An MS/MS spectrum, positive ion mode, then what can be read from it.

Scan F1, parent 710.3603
low abundance (<5%): [70.0201 186.0989 228.1130 253.0731 257.1273 283.1147 [C10H15N6O4+] 285.1223 343.1678 428.2046 551.2394 [C31H31N6O4+] 628.2772 [C32H35FN9O4+ loss of C6H10] 637.3168]
less abundant (5-30%): [86.0543 110.0342 [C4H4N3O+] 115.0494 [C4H7N2O2+] 129.0689 [C10H9+] 211.1208 [C6H16FN4O3+] 214.0329 229.1322 244.1080 282.1185 310.1147 438.1635 [C19H20N9O4+] 439.1662 492.2664 710.3596 [C38H45FN9O4+ (precursor)]]
abundant (>30%): [281.1163 309.1103]
Annotation: Best formula C38H44FN9O4 as [M+H]+; not identified further. tR 240 s.

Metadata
Species: Paenibacillus
Instrument: impact HD
Material: bacterial culture extract
Medium: BHI
Time: 96 h
Data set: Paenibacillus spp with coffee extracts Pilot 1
Keywords: Paenibacillus, Coffee
